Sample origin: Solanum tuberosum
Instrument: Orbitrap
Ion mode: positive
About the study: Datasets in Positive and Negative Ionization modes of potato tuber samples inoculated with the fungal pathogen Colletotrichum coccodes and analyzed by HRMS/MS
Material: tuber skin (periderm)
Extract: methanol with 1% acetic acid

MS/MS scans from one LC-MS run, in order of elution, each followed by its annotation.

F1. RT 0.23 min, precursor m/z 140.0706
  55.0186   9 C3H3O+ (C4H7NO lost)
  56.0504   5 C3H6N+ (C4H4O2 lost)
  67.0549   12
  79.0550   4 C6H7+ (CH3NO2 lost)
  94.0656   68 C6H8N+ (CH2O2 lost)
  94.8771   4
  95.0497   36 C6H7O+ (CH3NO lost)
  96.0447   4 C5H6NO+ (C2H4O lost)
  98.0604   12 C5H8NO+ (C2H2O lost)
  110.0599   5 C6H8NO+ (CH2O lost)
  112.0759   22 C6H10NO+ (CO lost)
  122.0600   47 C7H8NO+ (H2O lost)
  123.0440   22 C7H7O2+ (NH3 lost)
  140.0703   100 precursor
Identity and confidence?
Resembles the [M+H-H2O]+ spectrum of 5-aminolevulinic acid (NCC(=O)CCC(=O)O, m/z 114.0550); the precursor differs by +C2H2. That gives C7H10NO2+. The link is tentative.

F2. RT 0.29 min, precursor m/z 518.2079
  97.0288   9 C5H5O2+
  140.0704   33 C7H10NO2+
  141.0545   13 C7H9O3+
  158.0811   19 C7H12NO3+
  176.0915   100 C7H14NO4+
What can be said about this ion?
Composition C19H36NO15+; not identified further. Class: Organooxygen compounds. Estimated probability 0.95.

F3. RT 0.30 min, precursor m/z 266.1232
  69.0342   4 C4H5O+ (C6H15NO6 lost)
  86.0607   17 C4H8NO+ (C6H12O6 lost)
  87.0446   19 C4H7O2+ (C6H13NO5 lost)
  97.0286   9 C5H5O2+ (C5H15NO5 lost)
  98.0604   24 C5H8NO+ (C5H12O6 lost)
  104.0708   8 C4H10NO2+ (C6H10O5 lost)
  116.0709   16 C5H10NO2+ (C5H10O5 lost)
  128.0709   7 C6H10NO2+ (C4H10O5 lost)
  182.0809   14 C9H12NO3+ (CH8O4 lost)
  194.0802   5
  212.0924   4 C10H14NO4+ (3 H2O lost)
  230.1018   22 C10H16NO5+ (2 H2O lost)
  248.1125   100 C10H18NO6+ (H2O lost)
  266.1230   22 precursor
What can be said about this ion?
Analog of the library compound (O=CC(NCC(O)C(O)CO)C(O)C(O)C(O)CO); mass difference -18.0106, -H2O. That gives C10H20NO7+. The link is tentative.

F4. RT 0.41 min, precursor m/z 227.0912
  103.0546   5 C8H7+ (C3H8O5 lost)
  121.0649   13 C8H9O+ (C3H6O4 lost)
  131.0495   6 C9H7O+ (C2H8O4 lost)
  137.0599   9 C8H9O2+ (C3H6O3 lost)
  149.0598   18 C9H9O2+ (C2H6O3 lost)
  159.0440   6 C10H7O2+ (CH8O3 lost)
  167.0701   100 C9H11O3+ (C2H4O2 lost)
  177.0544   36 C10H9O3+ (CH6O2 lost)
  209.0810   7 C11H13O4+ (H2O lost)
What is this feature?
Composition C11H15O5+; not identified further. Estimated probability 1.00.

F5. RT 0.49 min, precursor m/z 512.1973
  69.0342   6 C4H5O+
  85.0289   53 C4H5O2+
  91.0393   4 C3H7O3+
  97.0290   13 C5H5O2+
  111.0441   13 C6H7O2+
  127.0389   14 C6H7O3+
  139.0388   84 C7H7O3+
  145.0493   22 C6H9O4+
  163.0602   7 C6H11O5+
  171.0648   100 C8H11O4+
  237.0757   5 C12H13O5+
  297.0968   5
What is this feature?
C20H34NO14+; most likely C20H30O14 as [M+NH4]+. No structure assigned. Estimated probability 0.99.

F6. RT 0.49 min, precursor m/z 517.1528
  54.0183   4
  163.0385   68 C9H7O3+
  192.0395   10 C8H9NaO4+•
  279.1843   5
  318.0168   6
  347.0939   9 C12H20NaO10+ (C8H10O4 lost)
  517.1528   100 precursor
What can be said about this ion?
C20H30NaO14+; most likely C20H30O14 as [M+Na]+. No structure assigned. This ion alone may not settle the call. Estimated probability 0.93.

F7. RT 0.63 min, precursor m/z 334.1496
  69.0342   4 C4H5O+
  85.0290   30 C4H5O2+
  97.0287   9 C5H5O2+
  127.0392   8 C6H7O3+
  137.0231   5
  137.0596   100 C8H9O2+ (C6H15NO6 lost)
  145.0496   8 C6H9O4+ (C8H15NO4 lost)
  155.0337   10
  155.0700   15 C8H11O3+ (C6H13NO5 lost)
What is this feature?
C14H20O8, [M+NH4]+: 2-Hydroxy-4-(2-hydroxyethyl)phenyl-beta-D-glucopyranoside or an isomer (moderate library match). c1cc(OC2OC(CO)C(O)C(O)C2O)c(O)cc1CCO

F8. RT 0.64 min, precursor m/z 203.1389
  55.9350   4
  57.0707   19 C4H9+ (C5H10N2O3 lost)
  72.0449   6 C3H6NO+ (C6H13NO2 lost)
  72.0814   4 C4H10N+ (C5H9NO3 lost)
  74.0971   100 C4H12N+ (C5H7NO3 lost)
  84.0450   63 C4H6NO+ (C5H13NO2 lost)
  85.0292   5 C4H5O2+ (C5H14N2O lost)
  86.0969   12 C5H12N+ (C4H7NO3 lost)
  87.0082   10 C3H3O3+ (C6H16N2 lost)
  87.1004   5
  89.0601   5 C4H9O2+ (C5H10N2O lost)
  99.0444   8 C5H7O2+ (C4H12N2O lost)
  102.0554   4 C4H8NO2+ (C5H11NO lost)
  105.0181   4
  115.0869   7 C5H11N2O+ (C4H8O2 lost)
  117.0549   5 C5H9O3+ (C4H10N2 lost)
  130.0498   35 C5H8NO3+ (C4H11N lost)
  146.9609   5
  148.9768   10
  157.1331   21 C8H17N2O+ (CH2O2 lost)
  185.1390   6
  186.1123   93 C9H16NO3+ (NH3 lost)
  203.1383   30 precursor
Annotation?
C9H19N2O3+; most likely C9H18N2O3 as [M+H]+. No structure assigned. Class: Carboxylic acids and derivatives. Estimated probability 0.97.
Ranked candidates for C9H18N2O3 [M+H]+: 2-amino-5-(butylamino)-5-oxopentanoic acid, CCCCNC(=O)CCC(N)C(=O)O 0.05 | 2-amino-5-(2-methylpropylamino)-5-oxopentanoic acid, CC(C)CNC(=O)CCC(N)C(=O)O (in silico) 0.05 | something else 0.90
